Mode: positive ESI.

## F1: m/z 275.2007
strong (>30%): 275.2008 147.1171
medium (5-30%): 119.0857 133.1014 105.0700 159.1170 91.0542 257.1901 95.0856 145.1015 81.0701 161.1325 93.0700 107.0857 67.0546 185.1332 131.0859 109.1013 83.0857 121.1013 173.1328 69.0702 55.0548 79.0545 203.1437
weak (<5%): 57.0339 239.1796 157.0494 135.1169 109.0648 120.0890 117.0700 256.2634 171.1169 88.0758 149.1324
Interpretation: The ion is C18H27O2+. Confidence 1.00. RT = 272 s.
Peaks: 275.2008 C18H27O2+ precursor | 257.1901 C18H25O+ | 239.1796 C18H23+ | 203.1437 C14H19O+ | 185.1332 C14H17+ | 173.1328 C13H17+ | 171.1169 C13H15+ | 161.1325 C12H17+ | 159.1170 C12H15+ | 149.1324 C11H17+ | 147.1171 C11H15+ | 145.1015 C11H13+ | 135.1169 C10H15+ | 133.1014 C10H13+ | 131.0859 C10H11+ | 121.1013 C9H13+ | 119.0857 C9H11+ | 117.0700 C9H9+ | 109.1013 C8H13+ | 109.0648 C7H9O+ | 107.0857 C8H11+ | 105.0700 C8H9+ | 95.0856 C7H11+ | 93.0700 C7H9+ | 91.0542 C7H7+ | 83.0857 C6H11+ | 81.0701 C6H9+ | 79.0545 C6H7+ | 69.0702 C5H9+ | 67.0546 C5H7+ | 57.0339 C3H5O+ | 55.0548 C4H7+

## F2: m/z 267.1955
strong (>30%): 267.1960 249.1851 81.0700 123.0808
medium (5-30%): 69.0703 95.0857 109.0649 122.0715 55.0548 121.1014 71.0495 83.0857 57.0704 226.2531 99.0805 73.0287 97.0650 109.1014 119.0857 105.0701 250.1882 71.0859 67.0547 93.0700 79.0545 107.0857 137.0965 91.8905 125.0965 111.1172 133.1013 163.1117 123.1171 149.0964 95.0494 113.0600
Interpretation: C16H27O3+; most likely C16H26O3 as [M+H]+. No structure assigned. Confidence 0.81. RT = 273 s.
Peaks: 267.1960 C16H27O3+ precursor | 249.1851 C16H25O2+ | 163.1117 C11H15O+ | 149.0964 C10H13O+ | 137.0965 C9H13O+ | 133.1013 C10H13+ | 125.0965 C8H13O+ | 123.1171 C9H15+ | 123.0808 C8H11O+ | 121.1014 C9H13+ | 119.0857 C9H11+ | 113.0600 C6H9O2+ | 111.1172 C8H15+ | 109.1014 C8H13+ | 109.0649 C7H9O+ | 107.0857 C8H11+ | 105.0701 C8H9+ | 99.0805 C6H11O+ | 97.0650 C6H9O+ | 95.0857 C7H11+ | 95.0494 C6H7O+ | 93.0700 C7H9+ | 83.0857 C6H11+ | 81.0700 C6H9+ | 79.0545 C6H7+ | 73.0287 C3H5O2+ | 71.0859 C5H11+ | 71.0495 C4H7O+ | 69.0703 C5H9+ | 67.0547 C5H7+ | 57.0704 C4H9+ | 55.0548 C4H7+

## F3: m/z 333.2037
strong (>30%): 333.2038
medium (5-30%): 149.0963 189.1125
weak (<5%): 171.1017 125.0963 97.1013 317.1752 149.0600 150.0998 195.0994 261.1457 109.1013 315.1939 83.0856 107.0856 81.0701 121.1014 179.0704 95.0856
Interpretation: The ion is C18H30NaO4+. This ion alone may not settle the call. Confidence 0.94. RT = 278 s.
Peaks: 333.2038 C18H30NaO4+ precursor | 315.1939 C18H28NaO3+ | 261.1457 C14H22NaO3+ | 195.0994 C9H16NaO3+ | 189.1125 C9H17O4+ | 171.1017 C9H15O3+ | 149.0963 C10H13O+ | 149.0600 C9H9O2+ | 125.0963 C8H13O+ | 121.1014 C9H13+ | 109.1013 C8H13+ | 107.0856 C8H11+ | 97.1013 C7H13+ | 83.0856 C6H11+ | 81.0701 C6H9+

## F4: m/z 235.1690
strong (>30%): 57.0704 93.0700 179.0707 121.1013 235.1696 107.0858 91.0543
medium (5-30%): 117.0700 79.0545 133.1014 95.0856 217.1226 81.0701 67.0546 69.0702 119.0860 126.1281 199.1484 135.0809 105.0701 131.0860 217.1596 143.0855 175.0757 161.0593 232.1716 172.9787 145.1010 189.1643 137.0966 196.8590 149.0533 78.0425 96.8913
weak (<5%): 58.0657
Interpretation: The ion is C15H23O2+. Confidence 0.99. RT = 282 s.
Peaks: 235.1696 C15H23O2+ precursor | 217.1596 C15H21O+ | 199.1484 C15H19+ | 189.1643 C14H21+ | 145.1010 C11H13+ | 137.0966 C9H13O+ | 135.0809 C9H11O+ | 133.1014 C10H13+ | 131.0860 C10H11+ | 121.1013 C9H13+ | 119.0860 C9H11+ | 117.0700 C9H9+ | 107.0858 C8H11+ | 105.0701 C8H9+ | 95.0856 C7H11+ | 93.0700 C7H9+ | 91.0543 C7H7+ | 81.0701 C6H9+ | 79.0545 C6H7+ | 69.0702 C5H9+ | 67.0546 C5H7+ | 57.0704 C4H9+

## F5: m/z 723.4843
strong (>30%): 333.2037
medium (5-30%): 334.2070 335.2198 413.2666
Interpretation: Not annotated. RT = 284 s

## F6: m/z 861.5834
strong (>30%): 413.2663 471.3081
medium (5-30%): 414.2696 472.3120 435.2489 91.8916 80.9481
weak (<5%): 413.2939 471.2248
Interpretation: No annotation. RT = 285 s

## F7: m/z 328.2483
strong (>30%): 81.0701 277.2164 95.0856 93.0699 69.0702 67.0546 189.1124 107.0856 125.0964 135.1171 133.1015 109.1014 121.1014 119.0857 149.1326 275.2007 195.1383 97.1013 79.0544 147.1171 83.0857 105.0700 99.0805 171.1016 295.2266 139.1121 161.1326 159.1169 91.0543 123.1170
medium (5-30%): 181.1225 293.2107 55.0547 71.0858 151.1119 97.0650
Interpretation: The ion is C18H34NO4+. Confidence 1.00. RT = 286 s.
Peaks: 293.2107 C18H29O3+ | 275.2007 C18H27O2+ | 195.1383 C12H19O2+ | 189.1124 C9H17O4+ | 181.1225 C11H17O2+ | 171.1016 C9H15O3+ | 161.1326 C12H17+ | 159.1169 C12H15+ | 151.1119 C10H15O+ | 149.1326 C11H17+ | 147.1171 C11H15+ | 139.1121 C9H15O+ | 135.1171 C10H15+ | 133.1015 C10H13+ | 125.0964 C8H13O+ | 123.1170 C9H15+ | 121.1014 C9H13+ | 119.0857 C9H11+ | 109.1014 C8H13+ | 107.0856 C8H11+ | 105.0700 C8H9+ | 99.0805 C6H11O+ | 97.1013 C7H13+ | 97.0650 C6H9O+ | 95.0856 C7H11+ | 93.0699 C7H9+ | 91.0543 C7H7+ | 83.0857 C6H11+ | 81.0701 C6H9+ | 79.0544 C6H7+ | 71.0858 C5H11+ | 69.0702 C5H9+ | 67.0546 C5H7+ | 55.0547 C4H7+

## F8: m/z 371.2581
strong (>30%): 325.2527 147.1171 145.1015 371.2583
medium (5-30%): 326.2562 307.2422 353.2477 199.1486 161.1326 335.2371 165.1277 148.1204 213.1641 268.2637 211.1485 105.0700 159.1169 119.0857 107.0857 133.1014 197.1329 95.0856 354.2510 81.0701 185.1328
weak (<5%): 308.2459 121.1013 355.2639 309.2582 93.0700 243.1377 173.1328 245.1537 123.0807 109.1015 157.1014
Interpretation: The ion is C24H35O3+. Likely class: Steroids and steroid derivatives. Confidence 1.00. RT = 289 s.
Peaks: 371.2583 C24H35O3+ precursor | 353.2477 C24H33O2+ | 335.2371 C24H31O+ | 325.2527 C23H33O+ | 309.2582 C23H33+ | 307.2422 C23H31+ | 243.1377 C16H19O2+ | 213.1641 C16H21+ | 211.1485 C16H19+ | 199.1486 C15H19+ | 197.1329 C15H17+ | 185.1328 C14H17+ | 173.1328 C13H17+ | 165.1277 C11H17O+ | 161.1326 C12H17+ | 159.1169 C12H15+ | 147.1171 C11H15+ | 145.1015 C11H13+ | 133.1014 C10H13+ | 121.1013 C9H13+ | 119.0857 C9H11+ | 107.0857 C8H11+ | 105.0700 C8H9+ | 95.0856 C7H11+ | 93.0700 C7H9+ | 81.0701 C6H9+

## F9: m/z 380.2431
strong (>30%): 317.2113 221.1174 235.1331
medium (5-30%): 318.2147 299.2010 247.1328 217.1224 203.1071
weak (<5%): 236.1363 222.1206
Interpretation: Level 3: related to the [M+NH4]+ ion of methyl (4aR)-5,6-dihydroxy-1,1-dimethyl-7-propan-2-yl-2,3,4,9,10,10a-hexahydrophenanthrene-4a-carboxylate, COC(=O)C12CCCC(C)(C)C1CCc1cc(C(C)C)c(O)c(O)c12, with +O (+15.9949 Da). (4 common, 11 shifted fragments) So [M+NH4]+ of C21H30O5. Likely change: an extra oxygen (hydroxylated or oxidized form). The formula is firmer than the structure. RT = 289 s.
Peaks: 317.2113 C20H29O3+ | 247.1328 C15H19O3+ | 235.1331 C14H19O3+ | 221.1174 C13H17O3+ | 217.1224 C14H17O2+ | 203.1071 C13H15O2+

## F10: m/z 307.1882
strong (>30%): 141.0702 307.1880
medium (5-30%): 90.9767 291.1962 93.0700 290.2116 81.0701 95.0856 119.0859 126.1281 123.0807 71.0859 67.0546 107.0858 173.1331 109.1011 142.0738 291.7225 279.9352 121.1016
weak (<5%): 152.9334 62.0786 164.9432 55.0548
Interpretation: The ion is C16H28NaO4+. This ion alone may not settle the call. Confidence 0.98. RT = 293 s.
Peaks: 307.1880 C16H28NaO4+ precursor | 173.1331 C13H17+ | 141.0702 C11H9+ | 123.0807 C8H11O+ | 121.1016 C9H13+ | 119.0859 C9H11+ | 109.1011 C8H13+ | 107.0858 C8H11+ | 95.0856 C7H11+ | 93.0700 C7H9+ | 81.0701 C6H9+ | 71.0859 C5H11+ | 67.0546 C5H7+

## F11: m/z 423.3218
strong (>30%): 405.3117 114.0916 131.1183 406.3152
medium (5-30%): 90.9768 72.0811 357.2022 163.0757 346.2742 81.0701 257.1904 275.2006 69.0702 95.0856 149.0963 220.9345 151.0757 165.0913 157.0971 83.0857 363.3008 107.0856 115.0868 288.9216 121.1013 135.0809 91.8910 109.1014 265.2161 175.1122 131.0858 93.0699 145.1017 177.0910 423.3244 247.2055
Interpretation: The ion is C24H43N2O4+. Confidence 0.92. RT = 294 s.
Peaks: 423.3244 C24H43N2O4+ precursor | 405.3117 C24H41N2O3+ | 363.3008 C22H39N2O2+ | 346.2742 C22H36NO2+ | 275.2006 C18H27O2+ | 265.2161 C17H29O2+ | 247.2055 C17H27O+ | 177.0910 C11H13O2+ | 175.1122 C12H15O+ | 165.0913 C10H13O2+ | 163.0757 C10H11O2+ | 157.0971 C7H13N2O2+ | 151.0757 C9H11O2+ | 149.0963 C10H13O+ | 145.1017 C11H13+ | 135.0809 C9H11O+ | 131.1183 C6H15N2O+ | 131.0858 C10H11+ | 121.1013 C9H13+ | 115.0868 C5H11N2O+ | 114.0916 C6H12NO+ | 109.1014 C8H13+ | 107.0856 C8H11+ | 95.0856 C7H11+ | 93.0699 C7H9+ | 83.0857 C6H11+ | 81.0701 C6H9+ | 72.0811 C4H10N+ | 69.0702 C5H9+

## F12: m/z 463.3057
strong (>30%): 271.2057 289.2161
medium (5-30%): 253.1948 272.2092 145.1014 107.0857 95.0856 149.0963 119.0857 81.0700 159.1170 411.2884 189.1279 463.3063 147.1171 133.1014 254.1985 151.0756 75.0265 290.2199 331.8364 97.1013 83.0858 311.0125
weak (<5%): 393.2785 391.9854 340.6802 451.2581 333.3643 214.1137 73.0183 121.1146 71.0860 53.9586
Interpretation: C27H43O6+; most likely C27H42O6 as [M+H]+. No structure assigned. Confidence 0.91. RT = 295 s.
Peaks: 463.3063 C27H43O6+ precursor | 289.2161 C19H29O2+ | 271.2057 C19H27O+ | 253.1948 C19H25+ | 189.1279 C13H17O+ | 159.1170 C12H15+ | 151.0756 C9H11O2+ | 149.0963 C10H13O+ | 147.1171 C11H15+ | 145.1014 C11H13+ | 133.1014 C10H13+ | 119.0857 C9H11+ | 107.0857 C8H11+ | 97.1013 C7H13+ | 95.0856 C7H11+ | 83.0858 C6H11+ | 81.0700 C6H9+

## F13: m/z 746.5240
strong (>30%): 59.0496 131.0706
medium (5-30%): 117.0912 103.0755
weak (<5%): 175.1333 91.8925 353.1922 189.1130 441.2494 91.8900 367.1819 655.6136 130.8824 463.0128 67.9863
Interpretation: C36H76NO14+; most likely C36H72O14 as [M+NH4]+. No structure assigned. Likely class: Organooxygen compounds. Confidence 0.93. RT = 297 s.
Structure candidates for C36H72O14 [M+NH4]+, most likely first: CC(O)COC(C)COC(C)COC(C)COC(C)COC(C)COC(C)COC(C)COC(C)COC(C)COC(C)COCCC(=O)O 0.16 | not listed 0.84
Peaks: 189.1130 C9H17O4+ | 175.1333 C9H19O3+ | 131.0706 C6H11O3+ | 117.0912 C6H13O2+ | 103.0755 C5H11O2+ | 59.0496 C3H7O+

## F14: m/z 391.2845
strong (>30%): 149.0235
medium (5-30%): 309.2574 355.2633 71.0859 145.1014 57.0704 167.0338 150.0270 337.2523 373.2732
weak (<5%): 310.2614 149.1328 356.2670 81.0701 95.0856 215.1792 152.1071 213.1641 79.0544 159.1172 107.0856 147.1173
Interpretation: The ion is C24H39O4+. Likely class: Steroids and steroid derivatives. May be an in-source fragment. Confidence 1.00. RT = 300 s.
Peaks: 373.2732 C24H37O3+ | 355.2633 C24H35O2+ | 337.2523 C24H33O+ | 309.2574 C23H33+ | 167.0338 C8H7O4+ | 149.1328 C11H17+ | 149.0235 C8H5O3+ | 145.1014 C11H13+ | 95.0856 C7H11+ | 81.0701 C6H9+ | 71.0859 C5H11+ | 57.0704 C4H9+

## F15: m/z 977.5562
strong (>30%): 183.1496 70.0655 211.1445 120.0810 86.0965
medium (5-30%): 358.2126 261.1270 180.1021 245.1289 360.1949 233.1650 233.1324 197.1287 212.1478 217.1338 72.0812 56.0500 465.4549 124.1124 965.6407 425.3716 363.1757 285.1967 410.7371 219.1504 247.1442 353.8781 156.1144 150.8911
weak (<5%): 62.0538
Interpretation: C51H77N8O9S+; most likely C51H76N8O9S as [M+H]+. No structure assigned. Likely class: Carboxylic acids and derivatives. Confidence 0.90. RT = 304 s.
Structure candidates for C51H76N8O9S [M+H]+, most likely first: Cyclolinopeptide E, CCC(C)C1NC(=O)C(Cc2ccccc2)NC(=O)C(C(C)CC)NC(=O)C2CCCN2C(=O)C(Cc2ccccc2)NC(=O)C(C(C)C)NC(=O)C(C(C)CC)NC(=O)C(CC[S+](C)[O-])NC1=O 0.19 | CCC(C)C1N=C(O)C(Cc2ccccc2)N=C(O)C(CC(C)C)N=C(O)C2CCCN2C(=O)C(Cc2ccccc2)N=C(O)C(C(C)C)N=C(O)C(CC(C)C)N=C(O)C(CC[S+](C)[O-])N=C1O 0.19 | not listed 0.62
Peaks: 425.3716 C21H45N8O+ | 285.1967 C18H25N2O+ | 233.1650 C14H21N2O+ | 219.1504 C13H19N2O+ | 217.1338 C13H17N2O+ | 183.1496 C10H19N2O+ | 124.1124 C8H14N+ | 120.0810 C8H10N+ | 86.0965 C5H12N+ | 72.0812 C4H10N+ | 70.0655 C4H8N+ | 56.0500 C3H6N+

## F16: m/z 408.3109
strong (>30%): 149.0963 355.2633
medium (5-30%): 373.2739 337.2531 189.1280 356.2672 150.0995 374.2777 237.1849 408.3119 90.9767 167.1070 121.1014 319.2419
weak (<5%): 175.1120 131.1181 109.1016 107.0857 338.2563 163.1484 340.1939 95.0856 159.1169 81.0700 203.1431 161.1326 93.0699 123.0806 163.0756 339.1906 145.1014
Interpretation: C24H42NO4+; most likely C24H38O4 as [M+NH4]+. No structure assigned. Likely class: Steroids and steroid derivatives. Confidence 0.92. RT = 311 s.
Structure candidates for C24H38O4 [M+NH4]+, most likely first: 3a,7k-chenodeoxy-cholic-acid, CC(CCC(=O)O)C1CCC2C3C(=O)CC4CC(O)CCC4(C)C3CCC12C 0.23 | CC(CCC(=O)O)C1CCC2C3CC(=O)C4CC(O)CCC4(C)C3CCC12C 0.10 | Apocholic acid, CC(CCC(=O)O)C1CCC2=C3CCC4CC(O)CCC4(C)C3CC(O)C21C 0.09 | not listed 0.58
Peaks: 408.3119 C24H42NO4+ precursor | 373.2739 C24H37O3+ | 355.2633 C24H35O2+ | 337.2531 C24H33O+ | 319.2419 C24H31+ | 237.1849 C15H25O2+ | 189.1280 C13H17O+ | 175.1120 C12H15O+ | 167.1070 C10H15O2+ | 149.0963 C10H13O+ | 121.1014 C9H13+ | 109.1016 C8H13+ | 107.0857 C8H11+

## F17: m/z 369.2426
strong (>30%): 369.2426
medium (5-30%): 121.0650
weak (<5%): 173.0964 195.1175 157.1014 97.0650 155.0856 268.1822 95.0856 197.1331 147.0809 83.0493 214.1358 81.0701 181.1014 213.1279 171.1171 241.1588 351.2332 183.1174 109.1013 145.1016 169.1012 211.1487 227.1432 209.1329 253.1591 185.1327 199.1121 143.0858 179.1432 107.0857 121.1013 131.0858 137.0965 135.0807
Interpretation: The ion is C24H33O3+. Confidence 0.99. RT = 313 s.
Structure candidates, most likely first: 7alpha,12alpha-dihydroxy-3-oxochol-4-en-24-oate, CC(CCC(=O)O)C1CCC2C3C(O)CC4=CC(=O)CCC4(C)C3CC(O)C12C as [M+H-2H2O]+ 0.08 | 12alpha-hydroxy-3-oxochola-4,6-dien-24-oate, CC(CCC(=O)O)C1CCC2C3C=CC4=CC(=O)CCC4(C)C3CC(O)C12C as [M+H-H2O]+ 0.05 | not listed 0.87
Peaks: 369.2426 C24H33O3+ precursor | 351.2332 C24H31O2+ | 268.1822 C19H24O+• | 253.1591 C18H21O+ | 241.1588 C17H21O+ | 227.1432 C16H19O+ | 214.1358 C15H18O+• | 213.1279 C15H17O+ | 211.1487 C16H19+ | 209.1329 C16H17+ | 199.1121 C14H15O+ | 197.1331 C15H17+ | 195.1175 C15H15+ | 185.1327 C14H17+ | 183.1174 C14H15+ | 181.1014 C14H13+ | 179.1432 C12H19O+ | 173.0964 C12H13O+ | 171.1171 C13H15+ | 169.1012 C13H13+ | 157.1014 C12H13+ | 155.0856 C12H11+ | 147.0809 C10H11O+ | 145.1016 C11H13+ | 143.0858 C11H11+ | 137.0965 C9H13O+ | 135.0807 C9H11O+ | 131.0858 C10H11+ | 121.1013 C9H13+ | 121.0650 C8H9O+ | 109.1013 C8H13+ | 107.0857 C8H11+ | 97.0650 C6H9O+ | 95.0856 C7H11+ | 83.0493 C5H7O+ | 81.0701 C6H9+

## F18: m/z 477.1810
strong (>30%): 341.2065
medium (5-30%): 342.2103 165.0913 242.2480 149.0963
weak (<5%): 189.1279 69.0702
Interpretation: Not annotated. RT = 318 s

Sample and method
Source: Homo sapiens
Acquired on: Q Exactive
Study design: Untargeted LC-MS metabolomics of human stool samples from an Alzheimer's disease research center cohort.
Material: stool
Data set: U19 Stanford ADRC Samples
